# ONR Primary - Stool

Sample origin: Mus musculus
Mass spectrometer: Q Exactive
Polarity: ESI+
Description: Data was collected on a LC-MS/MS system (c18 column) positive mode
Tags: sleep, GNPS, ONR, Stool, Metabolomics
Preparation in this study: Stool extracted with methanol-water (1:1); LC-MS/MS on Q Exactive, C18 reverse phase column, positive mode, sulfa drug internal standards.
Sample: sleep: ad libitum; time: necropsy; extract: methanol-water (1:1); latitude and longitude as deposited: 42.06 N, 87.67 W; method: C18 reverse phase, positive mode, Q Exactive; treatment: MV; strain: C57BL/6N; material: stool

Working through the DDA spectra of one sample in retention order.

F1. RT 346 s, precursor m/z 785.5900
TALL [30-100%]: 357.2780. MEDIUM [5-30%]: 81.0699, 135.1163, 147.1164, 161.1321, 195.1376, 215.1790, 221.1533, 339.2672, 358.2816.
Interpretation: Ion formula C48H81O8+; adduct and structure open. Likely class: Steroids and steroid derivatives.
Structure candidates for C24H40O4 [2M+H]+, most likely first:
- Deoxycholic acid, CC(CCC(=O)O)C1CCC2C3CCC4CC(O)CCC4(C)C3CC(O)C12C (30%)
- ChenoDeoxyCholic acid, CC(CCC(=O)O)C1CCC2C3C(O)CC4CC(O)CCC4(C)C3CCC12C (13%)
- Hyodeoxycholic acid, CC(CCC(=O)O)C1CCC2C3CC(O)C4CC(O)CCC4(C)C3CCC12C (5%)
- CC(CCC(=O)O)C1CCC2C3CCC4CC(O)CCC4(C)C3C(O)CC12C (4%)
- 1beta,3alpha-Dihydroxy-5beta-cholan-24-oic Acid, CC(CCC(=O)O)C1CCC2C3CCC4CC(O)CC(O)C4(C)C3CCC12C (3%)
- not listed (45%)
Assigned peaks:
- 357.2780: C24H37O2+
- 339.2672: C24H35O+
- 221.1533: C14H21O2+
- 215.1790: C16H23+
- 195.1376: C12H19O2+
- 161.1321: C12H17+
- 147.1164: C11H15+
- 135.1163: C10H15+
- 81.0699: C6H9+

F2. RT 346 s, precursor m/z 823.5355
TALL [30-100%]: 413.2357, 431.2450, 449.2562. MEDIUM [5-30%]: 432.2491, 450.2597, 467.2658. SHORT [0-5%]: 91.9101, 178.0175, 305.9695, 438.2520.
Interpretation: Not annotated.

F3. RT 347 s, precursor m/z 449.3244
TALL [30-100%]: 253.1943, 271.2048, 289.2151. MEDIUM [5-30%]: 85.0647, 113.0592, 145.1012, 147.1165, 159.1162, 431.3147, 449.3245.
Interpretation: Ion formula C27H45O5+; adduct and structure open. Likely class: Steroids and steroid derivatives.
Assigned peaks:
- 449.3245: C27H45O5+ precursor
- 431.3147: C27H43O4+ (H2O lost)
- 289.2151: C19H29O2+
- 271.2048: C19H27O+
- 159.1162: C12H15+
- 147.1165: C11H15+
- 145.1012: C11H13+
- 113.0592: C6H9O2+
- 85.0647: C5H9O+

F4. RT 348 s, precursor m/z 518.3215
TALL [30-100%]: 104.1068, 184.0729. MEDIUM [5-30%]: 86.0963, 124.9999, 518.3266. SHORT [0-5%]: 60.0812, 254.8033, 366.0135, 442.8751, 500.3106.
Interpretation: Lipid: LPC 18:3 (C26H48NO7P, [M+H]+). The chain is known only by its carbons and double bonds.
Assigned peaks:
- 518.3266: C26H49NO7P+ precursor
- 184.0729: C5H15NO4P+
- 124.9999: C2H6O4P+
- 104.1068: C5H14NO+
- 86.0963: C5H12N+

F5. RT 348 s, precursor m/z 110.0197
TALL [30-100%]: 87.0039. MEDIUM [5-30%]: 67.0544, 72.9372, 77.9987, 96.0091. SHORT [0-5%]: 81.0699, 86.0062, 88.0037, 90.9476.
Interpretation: Unassigned.

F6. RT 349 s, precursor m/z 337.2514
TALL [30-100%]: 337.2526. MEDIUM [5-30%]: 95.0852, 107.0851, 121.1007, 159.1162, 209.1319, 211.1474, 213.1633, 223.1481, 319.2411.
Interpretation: Ion formula C24H33O+; adduct and structure open.
Assigned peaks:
- 337.2526: C24H33O+ precursor
- 319.2411: C24H31+ (H2O lost)
- 223.1481: C17H19+
- 213.1633: C16H21+
- 211.1474: C16H19+
- 209.1319: C16H17+
- 159.1162: C12H15+
- 121.1007: C9H13+
- 107.0851: C8H11+
- 95.0852: C7H11+

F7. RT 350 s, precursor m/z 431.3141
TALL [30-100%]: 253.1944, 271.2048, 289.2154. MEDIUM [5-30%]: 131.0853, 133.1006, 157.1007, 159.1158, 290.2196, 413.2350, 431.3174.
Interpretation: Ion C27H43O4+, likely [M+H]+ of C27H42O4; structure open.
Structure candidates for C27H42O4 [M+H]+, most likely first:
- 1beta-Hydroxycrabbogenin, C=C1CCC2(OC1)OC1CC3C4CCC5CC(O)CC(O)C5(C)C4CCC3(C)C1C2C (13%)
- not listed (87%)
Assigned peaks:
- 431.3174: C27H43O4+ precursor
- 289.2154: C19H29O2+
- 271.2048: C19H27O+
- 253.1944: C19H25+
- 159.1158: C12H15+
- 157.1007: C12H13+
- 133.1006: C10H13+
- 131.0853: C10H11+

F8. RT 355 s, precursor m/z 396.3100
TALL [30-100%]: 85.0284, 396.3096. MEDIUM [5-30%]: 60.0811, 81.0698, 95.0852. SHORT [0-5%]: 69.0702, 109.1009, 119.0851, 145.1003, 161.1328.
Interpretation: Ion formula C23H42NO4+; adduct and structure open. Likely class: Fatty Acyls.
Assigned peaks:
- 396.3096: C23H42NO4+ precursor
- 109.1009: C8H13+
- 95.0852: C7H11+
- 85.0284: C4H5O2+
- 81.0698: C6H9+
- 60.0811: C3H10N+

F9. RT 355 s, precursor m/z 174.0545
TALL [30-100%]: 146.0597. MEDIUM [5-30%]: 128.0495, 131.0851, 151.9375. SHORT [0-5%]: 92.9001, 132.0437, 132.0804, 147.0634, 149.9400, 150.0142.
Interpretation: Ion formula C10H8NO2+; adduct and structure open.
Structure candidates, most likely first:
- (2-oxo-2,3-dihydro-1H-indol-3-yl)acetic acid, O=C(O)CC1C(O)=Nc2ccccc21 as [M+H-H2O]+ (26%)
- N-Phenylmaleimide, O=C1C=CC(=O)N1c1ccccc1 as [M+H]+ (4%)
- not listed (70%)
Assigned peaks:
- 146.0597: C9H8NO+ (CO lost)
- 128.0495: C9H6N+ (CH2O2 lost)

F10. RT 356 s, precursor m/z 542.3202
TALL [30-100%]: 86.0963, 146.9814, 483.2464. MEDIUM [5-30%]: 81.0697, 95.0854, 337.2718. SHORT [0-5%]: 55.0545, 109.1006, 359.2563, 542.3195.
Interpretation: Ion C26H50NNaO7P+, likely [M+Na]+ of C26H50NO7P; structure open. Likely class: Glycerophospholipids.
Assigned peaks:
- 542.3195: C26H50NNaO7P+ precursor
- 483.2464: C23H41NaO7P+ (C3H9N lost)
- 146.9814: C2H5NaO4P+
- 109.1006: C8H13+
- 95.0854: C7H11+
- 86.0963: C5H12N+
- 81.0697: C6H9+
- 55.0545: C4H7+

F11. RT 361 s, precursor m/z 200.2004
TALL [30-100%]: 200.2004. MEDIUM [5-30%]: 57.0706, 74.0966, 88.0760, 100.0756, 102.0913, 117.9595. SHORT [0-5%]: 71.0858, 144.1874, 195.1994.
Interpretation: Ion C12H26NO+, likely [M+H]+ of C12H25NO; structure open. Likely class: Fatty Acyls.
Structure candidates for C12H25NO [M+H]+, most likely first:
- N,N-diethyloctanamide, CCCCCCCC(=O)N(CC)CC (9%)
- Dodecanamide, CCCCCCCCCCCC(N)=O (7%)
- not listed (84%)
Assigned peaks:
- 200.2004: C12H26NO+ precursor
- 102.0913: C5H12NO+ (C7H14 lost)
- 100.0756: C5H10NO+
- 88.0760: C4H10NO+
- 74.0966: C4H12N+
- 71.0858: C5H11+
- 57.0706: C4H9+

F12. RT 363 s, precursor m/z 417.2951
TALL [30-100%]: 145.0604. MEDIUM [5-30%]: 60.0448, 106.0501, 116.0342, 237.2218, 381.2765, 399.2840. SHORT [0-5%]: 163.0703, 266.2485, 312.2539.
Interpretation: Ion C21H41N2O6+, likely [M+H]+ of C21H40N2O6; structure open. Likely class: Carboxylic acids and derivatives.
Structure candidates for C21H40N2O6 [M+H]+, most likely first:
- CCCCCCCCCCCCCC(O)CC(=O)NCC(=O)NC(CO)C(=O)O (in silico) (15%)
- CC(C)CCCCCCCCCCC(O)CC(=O)NCC(=O)NC(CO)C(=O)O (in silico) (6%)
- not listed (79%)
Assigned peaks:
- 399.2840: C21H39N2O5+ (H2O lost)
- 312.2539: C18H34NO3+
- 266.2485: C17H32NO+
- 237.2218: C16H29O+
- 163.0703: C5H11N2O4+
- 145.0604: C5H9N2O3+
- 116.0342: C4H6NO3+
- 106.0501: C3H8NO3+
- 60.0448: C2H6NO+

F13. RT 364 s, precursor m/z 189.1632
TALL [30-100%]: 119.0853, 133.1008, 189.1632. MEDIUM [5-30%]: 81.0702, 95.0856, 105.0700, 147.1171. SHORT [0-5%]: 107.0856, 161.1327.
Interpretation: Ion formula C14H21+; adduct and structure open.
Assigned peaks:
- 189.1632: C14H21+ precursor
- 161.1327: C12H17+ (C2H4 lost)
- 147.1171: C11H15+ (C3H6 lost)
- 133.1008: C10H13+ (C4H8 lost)
- 119.0853: C9H11+ (C5H10 lost)
- 107.0856: C8H11+ (C6H10 lost)
- 105.0700: C8H9+ (C6H12 lost)
- 95.0856: C7H11+ (C7H10 lost)
- 81.0702: C6H9+

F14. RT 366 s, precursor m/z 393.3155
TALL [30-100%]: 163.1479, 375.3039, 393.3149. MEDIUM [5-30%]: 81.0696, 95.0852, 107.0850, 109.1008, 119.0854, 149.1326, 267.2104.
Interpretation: Ion formula C28H41O+; adduct and structure open.
Assigned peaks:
- 393.3149: C28H41O+ precursor
- 375.3039: C28H39+ (H2O lost)
- 267.2104: C20H27+
- 163.1479: C12H19+
- 149.1326: C11H17+
- 119.0854: C9H11+
- 109.1008: C8H13+
- 107.0850: C8H11+
- 95.0852: C7H11+
- 81.0696: C6H9+

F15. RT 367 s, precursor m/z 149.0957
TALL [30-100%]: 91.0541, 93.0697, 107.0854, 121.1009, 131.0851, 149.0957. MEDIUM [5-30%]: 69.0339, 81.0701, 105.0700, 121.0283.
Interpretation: Ion formula C10H13O+; adduct and structure open.
Assigned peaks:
- 149.0957: C10H13O+ precursor
- 131.0851: C10H11+ (H2O lost)
- 121.1009: C9H13+ (CO lost)
- 107.0854: C8H11+ (C2H2O lost)
- 105.0700: C8H9+ (C2H4O lost)
- 93.0697: C7H9+ (C3H4O lost)
- 91.0541: C7H7+ (C3H6O lost)
- 81.0701: C6H9+ (C4H4O lost)
- 69.0339: C4H5O+ (C6H8 lost)

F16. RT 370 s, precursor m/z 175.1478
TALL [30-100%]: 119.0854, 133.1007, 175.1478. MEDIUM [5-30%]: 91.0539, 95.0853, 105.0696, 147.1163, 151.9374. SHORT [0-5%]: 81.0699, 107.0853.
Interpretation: Ion formula C13H19+; adduct and structure open.
Assigned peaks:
- 175.1478: C13H19+ precursor
- 147.1163: C11H15+ (C2H4 lost)
- 133.1007: C10H13+ (C3H6 lost)
- 119.0854: C9H11+ (C4H8 lost)
- 107.0853: C8H11+ (C5H8 lost)
- 105.0696: C8H9+ (C5H10 lost)
- 95.0853: C7H11+ (C6H8 lost)
- 91.0539: C7H7+ (C6H12 lost)
- 81.0699: C6H9+ (C7H10 lost)

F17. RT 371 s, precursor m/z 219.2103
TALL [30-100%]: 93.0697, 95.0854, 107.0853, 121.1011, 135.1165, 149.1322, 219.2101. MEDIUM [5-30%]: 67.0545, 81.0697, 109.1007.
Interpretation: Ion formula C16H27+; adduct and structure open.
Assigned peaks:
- 219.2101: C16H27+ precursor
- 149.1322: C11H17+ (C5H10 lost)
- 135.1165: C10H15+ (C6H12 lost)
- 121.1011: C9H13+ (C7H14 lost)
- 109.1007: C8H13+
- 107.0853: C8H11+
- 95.0854: C7H11+
- 93.0697: C7H9+
- 81.0697: C6H9+
- 67.0545: C5H7+

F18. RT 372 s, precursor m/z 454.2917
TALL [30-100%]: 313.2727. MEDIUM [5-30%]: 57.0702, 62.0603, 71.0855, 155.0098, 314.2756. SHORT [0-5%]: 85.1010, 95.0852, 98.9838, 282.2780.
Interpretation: Fragments are those of a lysophosphatidylethanolamine. Mass fits LPE 16:0, C21H44NO7P, as [M+H]+.
Assigned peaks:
- 313.2727: C19H37O3+
- 155.0098: C3H8O5P+
- 95.0852: C7H11+
- 71.0855: C5H11+
- 62.0603: C2H8NO+
- 57.0702: C4H9+

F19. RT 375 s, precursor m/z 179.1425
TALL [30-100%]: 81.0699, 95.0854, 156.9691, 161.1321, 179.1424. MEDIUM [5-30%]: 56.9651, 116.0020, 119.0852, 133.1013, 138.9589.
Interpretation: Ion formula C12H19O+; adduct and structure open.
Assigned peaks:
- 179.1424: C12H19O+ precursor
- 161.1321: C12H17+ (H2O lost)
- 133.1013: C10H13+ (C2H6O lost)
- 119.0852: C9H11+ (C3H8O lost)
- 95.0854: C7H11+ (C5H8O lost)
- 81.0699: C6H9+ (C6H10O lost)

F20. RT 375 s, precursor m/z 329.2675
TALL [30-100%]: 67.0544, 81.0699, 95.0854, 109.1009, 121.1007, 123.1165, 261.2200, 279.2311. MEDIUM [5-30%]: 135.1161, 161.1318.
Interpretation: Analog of 8-hydroxy-8-(3-octyloxiran-2-yl)octanoic acid (CCCCCCCCC1OC1C(O)CCCCCCC(=O)O); mass difference +14.0157, +CH2. Ion C19H37O4+, neutral C19H36O4. The link is tentative.
Assigned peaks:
- 279.2311: C18H31O2+ (CH6O2 lost)
- 261.2200: C18H29O+ (CH8O3 lost)
- 161.1318: C12H17+
- 135.1161: C10H15+
- 123.1165: C9H15+
- 121.1007: C9H13+
- 109.1009: C8H13+
- 95.0854: C7H11+
- 81.0699: C6H9+
